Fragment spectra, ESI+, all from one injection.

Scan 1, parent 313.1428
- major (over 15%): 91.054 [C7H7+], 149.023 [C8H5O3+ (loss of C11H16O)]
- minor (up to 15%): 84.960, 92.057, 174.900, 202.894, 230.890
Call: [M+H]+ of C19H20O4: Benzyl butyl phthalate, CCCCOC(=O)c1ccccc1C(=O)OCc1ccccc1, or an isomer much like it. RT = 0.2 min.
Possible structures for C19H20O4 [M+H]+ (probability): 47% Benzyl butyl phthalate, CCCCOC(=O)c1ccccc1C(=O)OCc1ccccc1; 53% other

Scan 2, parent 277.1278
- major (over 15%): 115.039 [C5H7O3+ (loss of C7H14O4)], 129.018 [C5H5O4+ (loss of C7H16O3)], 157.049 [C7H9O4+ (loss of C5H12O3)]
- minor (up to 15%): 105.018 [C3H5O4+ (loss of C9H16O3)], 111.008 [C5H3O3+ (loss of C7H18O4)], 133.049 [C5H9O4+ (loss of C7H12O3)], 139.002, 158.053, 185.045, 195.912, 213.923
Call: Level 2: Triethyl citrate | C12H20O7 | [M+H]+ | C(C(=O)OCC)C(O)(CC(=O)OCC)C(=O)OCC. RT = 3.1 min

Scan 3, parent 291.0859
- major (over 15%): 123.044 [C7H7O2+ (loss of C8H8O4)], 139.039 [C7H7O3+ (loss of C8H8O3)], 147.044 [C9H7O2+ (loss of C6H8O4)], 157.083
- minor (up to 15%): 140.042, 161.060 [C10H9O2+ (loss of C5H6O4)], 165.054 [C9H9O3+ (loss of C6H6O3)], 179.069 [C10H11O3+ (loss of C5H4O3)], 207.066 [C11H11O4+ (loss of C4H4O2)], 246.134
Call: Neutral formula C15H14O6 ([M+H]+); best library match epicatechin, SMILES Oc1cc(O)c2c(c1)OC(c1ccc(O)c(O)c1)C(O)C2. The isomer 3`,4,4`,5,7-Pentahydroxyflavan (Oc1cc(O)c2c(c1)OC(c1ccc(O)c(O)c1)CC2O) fits about as well. RT = 7.9 min

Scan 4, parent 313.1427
- major (over 15%): 91.054 [C7H7+], 107.049 [C7H7O+], 149.023 [C8H5O3+ (loss of C11H16O)]
- minor (up to 15%): 92.057, 150.027
Call: [M+H]+ of C19H20O4: Benzyl butyl phthalate, CCCCOC(=O)c1ccccc1C(=O)OCc1ccccc1, or an isomer much like it. RT = 11.2 min.
Possible structures for C19H20O4 [M+H]+ (probability): 40% Benzyl butyl phthalate, CCCCOC(=O)c1ccccc1C(=O)OCc1ccccc1; 4% 1-O-benzyl 2-O-(2-methylpropyl) benzene-1,2-dicarboxylate, CC(C)COC(=O)c1ccccc1C(=O)OCc1ccccc1; 56% other

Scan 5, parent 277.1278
- major (over 15%): 115.039 [C5H7O3+ (loss of C7H14O4)], 129.018 [C5H5O4+ (loss of C7H16O3)], 157.049 [C7H9O4+ (loss of C5H12O3)]
- minor (up to 15%): 105.018 [C3H5O4+ (loss of C9H16O3)], 111.008 [C5H3O3+ (loss of C7H18O4)], 133.049 [C5H9O4+ (loss of C7H12O3)], 139.002, 158.053, 195.913
Call: [M+H]+ of Triethyl citrate (C12H20O7); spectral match. CCOC(=O)CC(O)(CC(=O)OCC)C(=O)OCC. RT = 2.5 min

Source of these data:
The study covers: Aspergillaceae sp., Meruliaceae sp.
Instrument: Q Exactive Plus
Run details: material: surface swab of wetted wood coupon (microbial growth); extract: ethanol swab extract; method: reverse phase LC-MS/MS, Q Exactive Plus
Title: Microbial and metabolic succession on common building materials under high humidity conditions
Keywords: metabolomics, built environment, wood
